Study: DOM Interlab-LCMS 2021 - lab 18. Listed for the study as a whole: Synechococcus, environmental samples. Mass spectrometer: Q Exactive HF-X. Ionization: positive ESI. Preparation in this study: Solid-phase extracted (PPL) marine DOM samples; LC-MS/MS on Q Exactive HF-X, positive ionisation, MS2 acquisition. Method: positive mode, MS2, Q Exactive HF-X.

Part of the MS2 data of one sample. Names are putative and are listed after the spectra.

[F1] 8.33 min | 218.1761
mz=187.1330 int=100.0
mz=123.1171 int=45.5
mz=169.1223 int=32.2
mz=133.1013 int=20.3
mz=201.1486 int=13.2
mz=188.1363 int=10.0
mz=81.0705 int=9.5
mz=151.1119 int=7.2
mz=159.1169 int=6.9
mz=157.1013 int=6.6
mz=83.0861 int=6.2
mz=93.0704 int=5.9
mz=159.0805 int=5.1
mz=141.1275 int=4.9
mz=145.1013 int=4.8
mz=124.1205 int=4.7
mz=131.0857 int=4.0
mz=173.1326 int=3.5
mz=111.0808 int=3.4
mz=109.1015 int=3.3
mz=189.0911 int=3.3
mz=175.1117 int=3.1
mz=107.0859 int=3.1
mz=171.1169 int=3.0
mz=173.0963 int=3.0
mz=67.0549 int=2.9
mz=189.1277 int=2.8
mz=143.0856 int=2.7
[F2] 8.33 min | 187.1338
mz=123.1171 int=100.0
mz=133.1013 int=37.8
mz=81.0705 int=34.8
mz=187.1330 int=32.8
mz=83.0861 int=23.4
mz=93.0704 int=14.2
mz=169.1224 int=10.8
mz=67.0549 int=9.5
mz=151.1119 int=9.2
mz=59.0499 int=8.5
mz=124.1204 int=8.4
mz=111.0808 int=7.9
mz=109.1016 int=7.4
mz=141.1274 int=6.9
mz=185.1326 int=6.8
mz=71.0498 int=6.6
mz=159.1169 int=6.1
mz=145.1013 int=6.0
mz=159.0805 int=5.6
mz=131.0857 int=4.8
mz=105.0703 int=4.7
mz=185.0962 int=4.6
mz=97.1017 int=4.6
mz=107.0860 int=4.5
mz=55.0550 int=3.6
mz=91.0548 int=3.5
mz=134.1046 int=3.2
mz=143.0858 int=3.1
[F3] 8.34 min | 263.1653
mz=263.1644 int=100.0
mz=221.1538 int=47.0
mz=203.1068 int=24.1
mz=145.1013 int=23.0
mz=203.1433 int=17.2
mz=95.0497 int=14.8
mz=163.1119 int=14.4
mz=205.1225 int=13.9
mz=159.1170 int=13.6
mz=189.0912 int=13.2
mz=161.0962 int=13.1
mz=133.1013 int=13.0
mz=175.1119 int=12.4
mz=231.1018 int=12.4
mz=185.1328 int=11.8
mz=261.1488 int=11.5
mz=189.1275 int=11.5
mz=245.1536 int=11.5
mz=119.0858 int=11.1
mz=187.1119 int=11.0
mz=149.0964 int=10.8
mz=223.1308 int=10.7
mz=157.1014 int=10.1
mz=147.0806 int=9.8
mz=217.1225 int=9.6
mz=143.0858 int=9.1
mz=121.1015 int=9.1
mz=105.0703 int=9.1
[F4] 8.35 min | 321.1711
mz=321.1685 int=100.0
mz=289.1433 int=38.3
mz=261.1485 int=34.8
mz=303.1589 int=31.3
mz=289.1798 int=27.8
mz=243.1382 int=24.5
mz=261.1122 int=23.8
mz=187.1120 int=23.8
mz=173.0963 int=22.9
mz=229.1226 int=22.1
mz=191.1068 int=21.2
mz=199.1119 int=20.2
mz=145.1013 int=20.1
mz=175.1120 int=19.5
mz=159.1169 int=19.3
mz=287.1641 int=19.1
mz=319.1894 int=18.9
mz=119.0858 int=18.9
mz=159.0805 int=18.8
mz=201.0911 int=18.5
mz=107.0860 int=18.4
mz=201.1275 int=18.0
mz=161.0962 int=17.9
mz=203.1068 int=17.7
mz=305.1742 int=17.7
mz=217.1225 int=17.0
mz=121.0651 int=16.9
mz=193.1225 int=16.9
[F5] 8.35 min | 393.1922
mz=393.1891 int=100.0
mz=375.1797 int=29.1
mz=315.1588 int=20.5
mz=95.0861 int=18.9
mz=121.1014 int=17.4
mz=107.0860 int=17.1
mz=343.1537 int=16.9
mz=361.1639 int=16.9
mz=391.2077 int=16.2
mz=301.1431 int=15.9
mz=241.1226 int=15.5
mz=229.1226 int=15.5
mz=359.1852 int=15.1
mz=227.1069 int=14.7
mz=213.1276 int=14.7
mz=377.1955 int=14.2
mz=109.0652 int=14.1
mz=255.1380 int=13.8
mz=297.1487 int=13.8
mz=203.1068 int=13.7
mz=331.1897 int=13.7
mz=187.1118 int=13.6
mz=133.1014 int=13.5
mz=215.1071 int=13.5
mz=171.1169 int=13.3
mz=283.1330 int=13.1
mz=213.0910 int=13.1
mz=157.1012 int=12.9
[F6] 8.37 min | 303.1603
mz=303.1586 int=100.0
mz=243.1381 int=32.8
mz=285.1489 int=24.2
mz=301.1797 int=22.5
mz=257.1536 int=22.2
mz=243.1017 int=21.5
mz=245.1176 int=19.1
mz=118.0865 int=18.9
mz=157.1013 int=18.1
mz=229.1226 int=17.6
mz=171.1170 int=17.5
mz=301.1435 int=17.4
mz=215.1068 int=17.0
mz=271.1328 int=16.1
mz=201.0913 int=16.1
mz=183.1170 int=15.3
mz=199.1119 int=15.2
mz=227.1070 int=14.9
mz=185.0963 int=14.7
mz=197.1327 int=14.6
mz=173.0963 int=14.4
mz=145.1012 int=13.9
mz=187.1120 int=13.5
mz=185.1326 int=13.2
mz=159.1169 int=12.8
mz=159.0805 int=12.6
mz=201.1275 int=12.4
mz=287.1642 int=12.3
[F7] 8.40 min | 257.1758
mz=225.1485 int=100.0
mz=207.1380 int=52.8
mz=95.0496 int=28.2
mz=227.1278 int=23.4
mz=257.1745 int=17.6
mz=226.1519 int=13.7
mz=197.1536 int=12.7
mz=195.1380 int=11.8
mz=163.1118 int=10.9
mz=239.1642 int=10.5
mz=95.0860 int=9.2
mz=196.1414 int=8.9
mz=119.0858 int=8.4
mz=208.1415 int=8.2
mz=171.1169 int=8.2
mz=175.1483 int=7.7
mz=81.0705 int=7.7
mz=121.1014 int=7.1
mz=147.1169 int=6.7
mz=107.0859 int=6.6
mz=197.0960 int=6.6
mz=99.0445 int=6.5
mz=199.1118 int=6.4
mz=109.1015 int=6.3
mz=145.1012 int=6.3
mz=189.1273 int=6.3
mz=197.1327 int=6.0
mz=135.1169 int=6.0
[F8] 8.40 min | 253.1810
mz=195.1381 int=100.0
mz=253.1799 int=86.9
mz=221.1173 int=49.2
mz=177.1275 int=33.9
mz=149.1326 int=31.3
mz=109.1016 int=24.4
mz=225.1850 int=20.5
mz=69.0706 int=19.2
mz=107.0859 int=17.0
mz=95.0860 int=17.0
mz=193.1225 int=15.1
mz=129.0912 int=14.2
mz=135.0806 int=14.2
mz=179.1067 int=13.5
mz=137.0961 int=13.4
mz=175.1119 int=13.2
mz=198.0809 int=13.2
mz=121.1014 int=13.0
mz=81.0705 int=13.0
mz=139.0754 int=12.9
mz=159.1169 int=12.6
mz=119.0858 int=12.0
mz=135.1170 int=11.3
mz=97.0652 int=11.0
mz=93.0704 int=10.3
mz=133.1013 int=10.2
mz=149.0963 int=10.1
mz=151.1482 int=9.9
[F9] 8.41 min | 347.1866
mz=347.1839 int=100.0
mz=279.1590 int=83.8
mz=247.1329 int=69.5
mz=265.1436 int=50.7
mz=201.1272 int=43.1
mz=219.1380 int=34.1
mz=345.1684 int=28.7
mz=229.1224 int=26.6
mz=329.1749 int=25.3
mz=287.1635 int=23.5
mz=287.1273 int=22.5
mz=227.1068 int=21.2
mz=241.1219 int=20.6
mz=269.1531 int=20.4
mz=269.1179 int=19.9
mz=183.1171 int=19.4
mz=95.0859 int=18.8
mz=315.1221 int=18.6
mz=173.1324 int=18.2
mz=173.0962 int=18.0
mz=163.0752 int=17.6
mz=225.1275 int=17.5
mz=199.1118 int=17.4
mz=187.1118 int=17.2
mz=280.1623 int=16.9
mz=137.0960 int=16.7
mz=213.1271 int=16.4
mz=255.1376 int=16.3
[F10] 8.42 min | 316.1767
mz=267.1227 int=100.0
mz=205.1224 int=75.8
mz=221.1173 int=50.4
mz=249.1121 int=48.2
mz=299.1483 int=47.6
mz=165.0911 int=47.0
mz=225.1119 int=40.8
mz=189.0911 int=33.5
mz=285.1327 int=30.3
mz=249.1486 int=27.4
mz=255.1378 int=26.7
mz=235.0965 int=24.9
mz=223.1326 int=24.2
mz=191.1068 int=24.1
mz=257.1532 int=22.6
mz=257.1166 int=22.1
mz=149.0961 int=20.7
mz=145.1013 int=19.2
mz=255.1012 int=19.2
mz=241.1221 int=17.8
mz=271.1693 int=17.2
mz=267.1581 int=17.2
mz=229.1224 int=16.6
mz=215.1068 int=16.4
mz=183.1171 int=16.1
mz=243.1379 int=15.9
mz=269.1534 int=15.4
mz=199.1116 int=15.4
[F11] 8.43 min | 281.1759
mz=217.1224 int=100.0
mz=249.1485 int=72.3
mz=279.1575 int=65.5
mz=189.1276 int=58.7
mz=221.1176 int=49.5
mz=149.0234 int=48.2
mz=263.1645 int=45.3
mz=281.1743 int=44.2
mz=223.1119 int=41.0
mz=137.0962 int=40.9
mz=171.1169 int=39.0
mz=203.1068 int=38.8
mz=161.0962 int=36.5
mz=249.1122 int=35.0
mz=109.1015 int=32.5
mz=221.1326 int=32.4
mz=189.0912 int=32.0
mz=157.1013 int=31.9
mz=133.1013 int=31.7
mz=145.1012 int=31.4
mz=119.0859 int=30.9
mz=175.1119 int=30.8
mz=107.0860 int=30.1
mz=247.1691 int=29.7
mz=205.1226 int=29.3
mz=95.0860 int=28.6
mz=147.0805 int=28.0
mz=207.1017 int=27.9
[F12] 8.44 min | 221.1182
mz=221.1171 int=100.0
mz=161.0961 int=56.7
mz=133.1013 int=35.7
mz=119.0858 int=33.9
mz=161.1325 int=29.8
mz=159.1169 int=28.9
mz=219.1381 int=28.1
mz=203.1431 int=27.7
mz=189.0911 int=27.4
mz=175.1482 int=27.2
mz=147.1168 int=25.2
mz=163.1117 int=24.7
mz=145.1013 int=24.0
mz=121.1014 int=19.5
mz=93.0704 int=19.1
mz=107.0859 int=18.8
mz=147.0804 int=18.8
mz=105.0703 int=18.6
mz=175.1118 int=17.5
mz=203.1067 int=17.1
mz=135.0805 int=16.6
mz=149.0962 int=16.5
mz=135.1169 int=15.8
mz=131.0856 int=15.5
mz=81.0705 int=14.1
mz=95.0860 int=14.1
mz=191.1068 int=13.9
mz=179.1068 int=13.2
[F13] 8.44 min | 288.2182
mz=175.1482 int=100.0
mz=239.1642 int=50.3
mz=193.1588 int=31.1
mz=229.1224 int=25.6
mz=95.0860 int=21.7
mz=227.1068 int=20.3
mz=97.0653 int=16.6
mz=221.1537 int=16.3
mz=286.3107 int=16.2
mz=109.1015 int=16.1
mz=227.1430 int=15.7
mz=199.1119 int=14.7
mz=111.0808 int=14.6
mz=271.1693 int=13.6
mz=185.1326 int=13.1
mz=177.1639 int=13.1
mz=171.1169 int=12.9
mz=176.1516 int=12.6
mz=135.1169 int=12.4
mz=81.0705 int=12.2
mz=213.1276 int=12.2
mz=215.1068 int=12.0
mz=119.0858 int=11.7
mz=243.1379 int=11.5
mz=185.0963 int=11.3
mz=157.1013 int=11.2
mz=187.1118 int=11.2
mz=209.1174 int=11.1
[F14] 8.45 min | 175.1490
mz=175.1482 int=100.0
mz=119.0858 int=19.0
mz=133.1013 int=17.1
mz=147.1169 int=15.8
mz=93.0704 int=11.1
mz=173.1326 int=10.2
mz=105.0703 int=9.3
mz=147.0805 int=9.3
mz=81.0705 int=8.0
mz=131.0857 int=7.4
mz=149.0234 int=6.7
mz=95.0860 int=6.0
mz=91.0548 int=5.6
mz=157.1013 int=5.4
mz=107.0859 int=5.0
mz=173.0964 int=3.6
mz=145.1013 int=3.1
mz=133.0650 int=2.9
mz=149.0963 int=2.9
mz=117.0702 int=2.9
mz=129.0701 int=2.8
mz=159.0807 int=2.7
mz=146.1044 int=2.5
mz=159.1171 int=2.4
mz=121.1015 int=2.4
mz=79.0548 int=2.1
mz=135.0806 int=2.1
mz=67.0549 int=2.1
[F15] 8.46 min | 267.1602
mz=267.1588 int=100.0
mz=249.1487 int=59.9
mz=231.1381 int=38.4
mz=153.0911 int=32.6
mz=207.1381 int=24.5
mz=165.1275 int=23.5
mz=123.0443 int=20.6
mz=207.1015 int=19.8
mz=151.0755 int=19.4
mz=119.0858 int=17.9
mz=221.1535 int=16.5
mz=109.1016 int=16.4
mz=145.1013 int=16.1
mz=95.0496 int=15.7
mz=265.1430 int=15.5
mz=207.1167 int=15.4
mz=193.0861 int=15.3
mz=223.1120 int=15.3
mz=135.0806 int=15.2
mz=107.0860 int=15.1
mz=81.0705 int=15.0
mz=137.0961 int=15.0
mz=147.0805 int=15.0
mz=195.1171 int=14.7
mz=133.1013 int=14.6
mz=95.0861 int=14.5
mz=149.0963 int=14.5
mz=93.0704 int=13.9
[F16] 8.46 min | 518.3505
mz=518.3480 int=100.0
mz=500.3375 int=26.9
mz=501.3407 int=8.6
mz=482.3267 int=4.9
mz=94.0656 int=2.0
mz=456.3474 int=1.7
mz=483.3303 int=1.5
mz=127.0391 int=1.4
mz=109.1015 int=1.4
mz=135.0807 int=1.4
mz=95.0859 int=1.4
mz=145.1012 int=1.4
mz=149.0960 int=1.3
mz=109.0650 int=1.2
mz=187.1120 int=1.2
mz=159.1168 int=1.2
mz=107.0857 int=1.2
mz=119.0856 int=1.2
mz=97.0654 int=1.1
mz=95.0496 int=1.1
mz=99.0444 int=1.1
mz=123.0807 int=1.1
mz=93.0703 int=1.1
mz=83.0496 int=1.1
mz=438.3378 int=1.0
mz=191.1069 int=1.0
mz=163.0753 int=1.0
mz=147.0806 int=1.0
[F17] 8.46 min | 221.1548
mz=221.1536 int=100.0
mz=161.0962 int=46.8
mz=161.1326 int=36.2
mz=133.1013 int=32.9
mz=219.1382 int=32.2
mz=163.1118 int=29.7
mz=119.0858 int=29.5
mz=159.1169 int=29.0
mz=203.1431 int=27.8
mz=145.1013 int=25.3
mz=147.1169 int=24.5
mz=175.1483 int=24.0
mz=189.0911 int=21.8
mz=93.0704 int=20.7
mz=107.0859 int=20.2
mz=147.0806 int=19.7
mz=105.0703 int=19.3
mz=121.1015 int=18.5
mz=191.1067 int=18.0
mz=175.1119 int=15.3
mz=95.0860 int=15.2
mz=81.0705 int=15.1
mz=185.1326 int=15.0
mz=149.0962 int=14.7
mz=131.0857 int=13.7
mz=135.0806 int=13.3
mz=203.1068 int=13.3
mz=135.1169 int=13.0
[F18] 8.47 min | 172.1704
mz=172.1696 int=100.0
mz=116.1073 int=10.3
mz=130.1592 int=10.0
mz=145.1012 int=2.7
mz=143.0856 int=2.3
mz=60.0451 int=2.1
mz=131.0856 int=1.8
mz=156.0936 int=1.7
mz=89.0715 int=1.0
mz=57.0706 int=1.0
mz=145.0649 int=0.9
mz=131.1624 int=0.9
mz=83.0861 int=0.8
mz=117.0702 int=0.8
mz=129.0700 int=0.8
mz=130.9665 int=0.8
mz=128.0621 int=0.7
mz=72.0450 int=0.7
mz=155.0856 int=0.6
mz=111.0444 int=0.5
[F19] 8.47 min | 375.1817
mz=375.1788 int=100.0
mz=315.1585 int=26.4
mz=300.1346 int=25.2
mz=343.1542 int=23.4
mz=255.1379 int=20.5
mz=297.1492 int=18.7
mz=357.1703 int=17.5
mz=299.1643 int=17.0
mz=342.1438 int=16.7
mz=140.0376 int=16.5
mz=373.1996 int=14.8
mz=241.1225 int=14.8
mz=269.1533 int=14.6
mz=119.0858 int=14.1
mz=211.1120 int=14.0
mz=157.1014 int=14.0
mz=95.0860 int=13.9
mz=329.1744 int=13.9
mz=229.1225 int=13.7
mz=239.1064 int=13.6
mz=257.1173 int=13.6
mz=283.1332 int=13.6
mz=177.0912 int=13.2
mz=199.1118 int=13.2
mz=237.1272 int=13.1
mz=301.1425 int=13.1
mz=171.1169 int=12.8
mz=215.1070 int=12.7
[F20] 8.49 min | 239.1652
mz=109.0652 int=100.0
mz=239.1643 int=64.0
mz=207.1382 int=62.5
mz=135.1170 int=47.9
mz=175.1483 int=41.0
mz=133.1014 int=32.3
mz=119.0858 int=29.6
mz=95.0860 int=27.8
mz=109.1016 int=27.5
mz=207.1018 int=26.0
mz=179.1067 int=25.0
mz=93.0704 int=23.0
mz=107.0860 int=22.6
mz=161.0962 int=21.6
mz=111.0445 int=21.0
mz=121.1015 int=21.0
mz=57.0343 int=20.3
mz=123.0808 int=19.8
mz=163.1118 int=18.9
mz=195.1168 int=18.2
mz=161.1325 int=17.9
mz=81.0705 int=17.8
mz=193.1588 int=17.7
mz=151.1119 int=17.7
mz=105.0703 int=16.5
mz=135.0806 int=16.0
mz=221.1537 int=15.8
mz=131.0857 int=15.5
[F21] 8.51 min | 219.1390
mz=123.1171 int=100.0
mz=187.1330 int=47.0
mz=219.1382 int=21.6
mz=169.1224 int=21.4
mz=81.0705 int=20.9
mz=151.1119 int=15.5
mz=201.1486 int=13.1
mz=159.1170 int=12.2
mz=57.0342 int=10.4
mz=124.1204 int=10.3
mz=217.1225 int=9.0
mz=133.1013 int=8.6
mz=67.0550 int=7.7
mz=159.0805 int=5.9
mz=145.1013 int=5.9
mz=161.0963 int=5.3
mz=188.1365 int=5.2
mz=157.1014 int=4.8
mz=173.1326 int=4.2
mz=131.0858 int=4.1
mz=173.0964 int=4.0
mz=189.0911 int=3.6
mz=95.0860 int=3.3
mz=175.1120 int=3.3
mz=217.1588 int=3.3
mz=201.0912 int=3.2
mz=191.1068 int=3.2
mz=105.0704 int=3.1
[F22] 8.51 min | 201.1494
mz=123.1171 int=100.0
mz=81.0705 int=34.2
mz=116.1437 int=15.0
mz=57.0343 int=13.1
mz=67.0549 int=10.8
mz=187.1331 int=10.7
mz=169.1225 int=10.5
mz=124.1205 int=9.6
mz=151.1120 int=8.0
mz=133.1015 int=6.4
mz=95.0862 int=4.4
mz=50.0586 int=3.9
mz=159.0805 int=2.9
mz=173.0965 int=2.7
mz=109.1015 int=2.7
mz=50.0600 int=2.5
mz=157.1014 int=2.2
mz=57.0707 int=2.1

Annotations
F1 (218.1761): Ion formula C11H24NO3+; adduct and structure open.
Assigned peaks: 201.1486 = C11H21O3+ | 187.1330 = C10H19O3+ | 169.1223 = C10H17O2+ | 151.1119 = C10H15O+ | 141.1275 = C9H17O+ | 133.1013 = C10H13+ | 123.1171 = C9H15+ | 93.0704 = C7H9+ | 83.0861 = C6H11+ | 81.0705 = C6H9+
F2 (187.1338): Ion formula C10H19O3+; adduct and structure open. Possibly an in-source product of F1.
Assigned peaks: 187.1330 = C10H19O3+ (precursor) | 169.1224 = C10H17O2+ | 151.1119 = C10H15O+ | 141.1274 = C9H17O+ | 133.1013 = C10H13+ | 123.1171 = C9H15+ | 111.0808 = C7H11O+ | 109.1016 = C8H13+ | 107.0860 = C8H11+ | 105.0703 = C8H9+ | 97.1017 = C7H13+ | 93.0704 = C7H9+ | 83.0861 = C6H11+ | 81.0705 = C6H9+ | 71.0498 = C4H7O+ | 67.0549 = C5H7+ | 59.0499 = C3H7O+
F3 (263.1653): Ion formula C16H23O3+; adduct and structure open.
Assigned peaks: 263.1644 = C16H23O3+ (precursor) | 245.1536 = C16H21O2+ | 221.1538 = C14H21O2+ | 217.1225 = C14H17O2+ | 205.1225 = C13H17O2+ | 203.1433 = C14H19O+ | 203.1068 = C13H15O2+ | 189.1275 = C13H17O+ | 189.0912 = C12H13O2+ | 187.1119 = C13H15O+ | 185.1328 = C14H17+ | 175.1119 = C12H15O+ | 163.1119 = C11H15O+ | 161.0962 = C11H13O+ | 159.1170 = C12H15+ | 157.1014 = C12H13+ | 149.0964 = C10H13O+ | 147.0806 = C10H11O+ | 145.1013 = C11H13+ | 143.0858 = C11H11+ | 133.1013 = C10H13+ | 119.0858 = C9H11+ | 105.0703 = C8H9+ | 95.0497 = C6H7O+
F4 (321.1711): Ion C18H25O5+, likely [M+H]+ of C18H24O5; structure open.
Assigned peaks: 321.1685 = C18H25O5+ (precursor) | 303.1589 = C18H23O4+ | 289.1433 = C17H21O4+ | 261.1485 = C16H21O3+ | 261.1122 = C15H17O4+ | 243.1382 = C16H19O2+ | 229.1226 = C15H17O2+ | 217.1225 = C14H17O2+ | 203.1068 = C13H15O2+ | 201.1275 = C14H17O+ | 201.0911 = C13H13O2+ | 199.1119 = C14H15O+ | 193.1225 = C12H17O2+ | 191.1068 = C12H15O2+ | 187.1120 = C13H15O+ | 175.1120 = C12H15O+ | 173.0963 = C12H13O+ | 161.0962 = C11H13O+ | 159.1169 = C12H15+ | 159.0805 = C11H11O+ | 145.1013 = C11H13+ | 121.0651 = C8H9O+ | 119.0858 = C9H11+ | 107.0860 = C8H11+
F5 (393.1922): Ion C21H29O7+, likely [M+H]+ of C21H28O7; structure open.
Assigned peaks: 393.1891 = C21H29O7+ (precursor) | 375.1797 = C21H27O6+ | 361.1639 = C20H25O6+ | 343.1537 = C20H23O5+ | 331.1897 = C20H27O4+ | 315.1588 = C19H23O4+ | 301.1431 = C18H21O4+ | 297.1487 = C19H21O3+ | 283.1330 = C18H19O3+ | 255.1380 = C17H19O2+ | 241.1226 = C16H17O2+ | 229.1226 = C15H17O2+ | 227.1069 = C15H15O2+ | 215.1071 = C14H15O2+ | 213.1276 = C15H17O+ | 213.0910 = C14H13O2+ | 203.1068 = C13H15O2+ | 187.1118 = C13H15O+ | 171.1169 = C13H15+ | 157.1012 = C12H13+ | 133.1014 = C10H13+ | 109.0652 = C7H9O+ | 107.0860 = C8H11+ | 95.0861 = C7H11+
F6 (303.1603): Ion formula C18H23O4+; adduct and structure open.
Assigned peaks: 303.1586 = C18H23O4+ (precursor) | 285.1489 = C18H21O3+ | 271.1328 = C17H19O3+ | 257.1536 = C17H21O2+ | 245.1176 = C15H17O3+ | 243.1381 = C16H19O2+ | 243.1017 = C15H15O3+ | 229.1226 = C15H17O2+ | 227.1070 = C15H15O2+ | 215.1068 = C14H15O2+ | 201.1275 = C14H17O+ | 201.0913 = C13H13O2+ | 199.1119 = C14H15O+ | 197.1327 = C15H17+ | 187.1120 = C13H15O+ | 185.1326 = C14H17+ | 185.0963 = C13H13O+ | 183.1170 = C14H15+ | 173.0963 = C12H13O+ | 171.1170 = C13H15+ | 159.1169 = C12H15+ | 159.0805 = C11H11O+ | 157.1013 = C12H13+ | 145.1012 = C11H13+
F7 (257.1758): Ion formula C14H25O4+; adduct and structure open.
Assigned peaks: 257.1745 = C14H25O4+ (precursor) | 239.1642 = C14H23O3+ | 227.1278 = C12H19O4+ | 225.1485 = C13H21O3+ | 207.1380 = C13H19O2+ | 197.1536 = C12H21O2+ | 195.1380 = C12H19O2+ | 189.1273 = C13H17O+ | 175.1483 = C13H19+ | 171.1169 = C13H15+ | 163.1118 = C11H15O+ | 147.1169 = C11H15+ | 145.1012 = C11H13+ | 135.1169 = C10H15+ | 119.0858 = C9H11+ | 109.1015 = C8H13+ | 107.0859 = C8H11+ | 99.0445 = C5H7O2+ | 95.0860 = C7H11+ | 95.0496 = C6H7O+ | 81.0705 = C6H9+
F8 (253.1810): Ion formula C15H25O3+; adduct and structure open.
Assigned peaks: 253.1799 = C15H25O3+ (precursor) | 225.1850 = C14H25O2+ | 195.1381 = C12H19O2+ | 193.1225 = C12H17O2+ | 179.1067 = C11H15O2+ | 177.1275 = C12H17O+ | 175.1119 = C12H15O+ | 159.1169 = C12H15+ | 151.1482 = C11H19+ | 149.1326 = C11H17+ | 149.0963 = C10H13O+ | 139.0754 = C8H11O2+ | 137.0961 = C9H13O+ | 135.1170 = C10H15+ | 135.0806 = C9H11O+ | 133.1013 = C10H13+ | 129.0912 = C7H13O2+ | 119.0858 = C9H11+ | 109.1016 = C8H13+ | 107.0859 = C8H11+ | 97.0652 = C6H9O+ | 95.0860 = C7H11+ | 93.0704 = C7H9+ | 81.0705 = C6H9+ | 69.0706 = C5H9+
F9 (347.1866): Ion formula C20H27O5+; adduct and structure open.
Assigned peaks: 347.1839 = C20H27O5+ (precursor) | 329.1749 = C20H25O4+ | 287.1635 = C18H23O3+ | 287.1273 = C17H19O4+ | 279.1590 = C16H23O4+ | 269.1531 = C18H21O2+ | 269.1179 = C17H17O3+ | 265.1436 = C15H21O4+ | 255.1376 = C17H19O2+ | 247.1329 = C15H19O3+ | 241.1219 = C16H17O2+ | 229.1224 = C15H17O2+ | 227.1068 = C15H15O2+ | 225.1275 = C16H17O+ | 219.1380 = C14H19O2+ | 213.1271 = C15H17O+ | 201.1272 = C14H17O+ | 199.1118 = C14H15O+ | 187.1118 = C13H15O+ | 183.1171 = C14H15+ | 173.1324 = C13H17+ | 173.0962 = C12H13O+ | 163.0752 = C10H11O2+ | 137.0960 = C9H13O+ | 95.0859 = C7H11+
F10 (316.1767): Ion C15H26NO6+, likely [M+NH4]+ of C15H22O6; structure open.
Assigned peaks: 299.1483 = C15H23O6+ | 285.1327 = C14H21O6+ | 267.1227 = C14H19O5+ | 249.1121 = C14H17O4+ | 235.0965 = C13H15O4+ | 225.1119 = C12H17O4+ | 223.1326 = C13H19O3+ | 221.1173 = C13H17O3+ | 215.1068 = C14H15O2+ | 205.1224 = C13H17O2+ | 199.1116 = C14H15O+ | 191.1068 = C12H15O2+ | 189.0911 = C12H13O2+ | 183.1171 = C14H15+ | 165.0911 = C10H13O2+ | 149.0961 = C10H13O+ | 145.1013 = C11H13+
F11 (281.1759): Ion C16H25O4+, likely [M+H]+ of C16H24O4; structure open.
Assigned peaks: 281.1743 = C16H25O4+ (precursor) | 263.1645 = C16H23O3+ | 249.1485 = C15H21O3+ | 221.1176 = C13H17O3+ | 217.1224 = C14H17O2+ | 207.1017 = C12H15O3+ | 205.1226 = C13H17O2+ | 203.1068 = C13H15O2+ | 189.1276 = C13H17O+ | 175.1119 = C12H15O+ | 171.1169 = C13H15+ | 161.0962 = C11H13O+ | 149.0234 = C8H5O3+ | 147.0805 = C10H11O+ | 145.1012 = C11H13+ | 137.0962 = C9H13O+ | 133.1013 = C10H13+ | 119.0859 = C9H11+ | 109.1015 = C8H13+ | 107.0860 = C8H11+ | 95.0860 = C7H11+
F12 (221.1182): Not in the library, but it fragments like Eremofortin B (CC(C)=C1CC2(C)C(=CC1=O)C1OC1C(O)C2C) offset by -28.0313 = -C2H4. Likely C13H16O3, observed as [M+H]+. The formula is firmer than the structure. May be an in-source fragment of F8.
Assigned peaks: 221.1171 = C13H17O3+ (precursor) | 203.1067 = C13H15O2+ | 191.1068 = C12H15O2+ | 189.0911 = C12H13O2+ | 179.1068 = C11H15O2+ | 175.1118 = C12H15O+ | 163.1117 = C11H15O+ | 161.0961 = C11H13O+ | 159.1169 = C12H15+ | 149.0962 = C10H13O+ | 147.1168 = C11H15+ | 147.0804 = C10H11O+ | 145.1013 = C11H13+ | 135.1169 = C10H15+ | 135.0805 = C9H11O+ | 133.1013 = C10H13+ | 131.0856 = C10H11+ | 119.0858 = C9H11+ | 107.0859 = C8H11+ | 105.0703 = C8H9+ | 95.0860 = C7H11+ | 93.0704 = C7H9+
F13 (288.2182): Ion C15H30NO4+, likely [M+NH4]+ of C15H26O4; structure open.
Assigned peaks: 239.1642 = C14H23O3+ | 221.1537 = C14H21O2+ | 193.1588 = C13H21O+ | 185.1326 = C14H17+ | 177.1639 = C13H21+ | 175.1482 = C13H19+ | 171.1169 = C13H15+ | 157.1013 = C12H13+ | 135.1169 = C10H15+ | 119.0858 = C9H11+ | 111.0808 = C7H11O+ | 109.1015 = C8H13+ | 97.0653 = C6H9O+ | 95.0860 = C7H11+ | 81.0705 = C6H9+
F14 (175.1490): Ion formula C13H19+; adduct and structure open.
Assigned peaks: 175.1482 = C13H19+ (precursor) | 159.1171 = C12H15+ | 147.1169 = C11H15+ | 145.1013 = C11H13+ | 133.1013 = C10H13+ | 131.0857 = C10H11+ | 119.0858 = C9H11+ | 117.0702 = C9H9+ | 107.0859 = C8H11+ | 105.0703 = C8H9+ | 95.0860 = C7H11+ | 93.0704 = C7H9+ | 91.0548 = C7H7+ | 81.0705 = C6H9+ | 79.0548 = C6H7+ | 67.0549 = C5H7+
F15 (267.1602): Ion formula C15H23O4+; adduct and structure open. Possibly an in-source product of F10.
Assigned peaks: 267.1588 = C15H23O4+ (precursor) | 249.1487 = C15H21O3+ | 231.1381 = C15H19O2+ | 221.1535 = C14H21O2+ | 207.1381 = C13H19O2+ | 207.1015 = C12H15O3+ | 195.1171 = C15H15+ | 193.0861 = C11H13O3+ | 165.1275 = C11H17O+ | 153.0911 = C9H13O2+ | 151.0755 = C9H11O2+ | 149.0963 = C10H13O+ | 147.0805 = C10H11O+ | 145.1013 = C11H13+ | 137.0961 = C9H13O+ | 135.0806 = C9H11O+ | 133.1013 = C10H13+ | 123.0443 = C7H7O2+ | 119.0858 = C9H11+ | 109.1016 = C8H13+ | 107.0860 = C8H11+ | 95.0861 = C7H11+ | 95.0496 = C6H7O+ | 93.0704 = C7H9+ | 81.0705 = C6H9+
F16 (518.3505): Ion formula C30H48NO6+; adduct and structure open.
Assigned peaks: 518.3480 = C30H48NO6+ (precursor) | 500.3375 = C30H46NO5+ | 482.3267 = C30H44NO4+ | 456.3474 = C29H46NO3+ | 187.1120 = C13H15O+ | 159.1168 = C12H15+ | 149.0960 = C10H13O+ | 145.1012 = C11H13+ | 135.0807 = C9H11O+ | 127.0391 = C6H7O3+ | 123.0807 = C8H11O+ | 119.0856 = C9H11+ | 109.1015 = C8H13+ | 109.0650 = C7H9O+ | 107.0857 = C8H11+ | 99.0444 = C5H7O2+ | 97.0654 = C6H9O+ | 95.0859 = C7H11+ | 95.0496 = C6H7O+ | 94.0656 = C6H8N+
F17 (221.1548): Ion formula C14H21O2+; adduct and structure open. Co-elutes with F13, which gives this ion as a fragment: possibly formed in the source.
Assigned peaks: 221.1536 = C14H21O2+ (precursor) | 203.1431 = C14H19O+ | 191.1067 = C12H15O2+ | 185.1326 = C14H17+ | 175.1483 = C13H19+ | 175.1119 = C12H15O+ | 163.1118 = C11H15O+ | 161.1326 = C12H17+ | 161.0962 = C11H13O+ | 159.1169 = C12H15+ | 149.0962 = C10H13O+ | 147.1169 = C11H15+ | 147.0806 = C10H11O+ | 145.1013 = C11H13+ | 135.1169 = C10H15+ | 135.0806 = C9H11O+ | 133.1013 = C10H13+ | 131.0857 = C10H11+ | 119.0858 = C9H11+ | 107.0859 = C8H11+ | 105.0703 = C8H9+ | 95.0860 = C7H11+ | 93.0704 = C7H9+ | 81.0705 = C6H9+
F18 (172.1704): Ion C10H22NO+, likely [M+H]+ of C10H21NO; structure open.
Ranked candidates for C10H21NO [M+H]+: N,N-Dibutylacetamide, CCCCN(CCCC)C(C)=O, p=0.18 | other, p=0.82
Assigned peaks: 172.1696 = C10H22NO+ (precursor) | 130.1592 = C8H20N+ | 116.1073 = C6H14NO+ | 83.0861 = C6H11+ | 72.0450 = C3H6NO+ | 60.0451 = C2H6NO+ | 57.0706 = C4H9+
F19 (375.1817): Ion formula C21H27O6+; adduct and structure open. May be an in-source fragment.
Assigned peaks: 375.1788 = C21H27O6+ (precursor) | 357.1703 = C21H25O5+ | 343.1542 = C20H23O5+ | 329.1744 = C20H25O4+ | 315.1585 = C19H23O4+ | 301.1425 = C18H21O4+ | 300.1346 = C18H20O4+• | 299.1643 = C19H23O3+ | 297.1492 = C19H21O3+ | 283.1332 = C18H19O3+ | 269.1533 = C18H21O2+ | 257.1173 = C16H17O3+ | 255.1379 = C17H19O2+ | 241.1225 = C16H17O2+ | 239.1064 = C16H15O2+ | 237.1272 = C17H17O+ | 229.1225 = C15H17O2+ | 215.1070 = C14H15O2+ | 211.1120 = C15H15O+ | 199.1118 = C14H15O+ | 177.0912 = C11H13O2+ | 171.1169 = C13H15+ | 157.1014 = C12H13+ | 119.0858 = C9H11+ | 95.0860 = C7H11+
F20 (239.1652): Ion formula C14H23O3+; adduct and structure open.
Assigned peaks: 239.1643 = C14H23O3+ (precursor) | 221.1537 = C14H21O2+ | 207.1382 = C13H19O2+ | 193.1588 = C13H21O+ | 179.1067 = C11H15O2+ | 175.1483 = C13H19+ | 163.1118 = C11H15O+ | 161.1325 = C12H17+ | 161.0962 = C11H13O+ | 151.1119 = C10H15O+ | 135.1170 = C10H15+ | 135.0806 = C9H11O+ | 133.1014 = C10H13+ | 131.0857 = C10H11+ | 123.0808 = C8H11O+ | 119.0858 = C9H11+ | 111.0445 = C6H7O2+ | 109.1016 = C8H13+ | 109.0652 = C7H9O+ | 107.0860 = C8H11+ | 105.0703 = C8H9+ | 95.0860 = C7H11+ | 93.0704 = C7H9+ | 81.0705 = C6H9+ | 57.0343 = C3H5O+
F21 (219.1390): Ion formula C14H19O2+; adduct and structure open.
Assigned peaks: 219.1382 = C14H19O2+ (precursor) | 173.1326 = C13H17+ | 169.1224 = C10H17O2+ | 161.0963 = C11H13O+ | 159.1170 = C12H15+ | 159.0805 = C11H11O+ | 157.1014 = C12H13+ | 151.1119 = C10H15O+ | 145.1013 = C11H13+ | 133.1013 = C10H13+ | 131.0858 = C10H11+ | 123.1171 = C9H15+ | 81.0705 = C6H9+ | 67.0550 = C5H7+ | 57.0342 = C3H5O+
F22 (201.1494): Ion C11H21O3+, likely [M+H]+ of C11H20O3; structure open.
Assigned peaks: 187.1331 = C10H19O3+ | 169.1225 = C10H17O2+ | 151.1120 = C10H15O+ | 133.1015 = C10H13+ | 123.1171 = C9H15+ | 95.0862 = C7H11+ | 81.0705 = C6H9+ | 67.0549 = C5H7+ | 57.0343 = C3H5O+
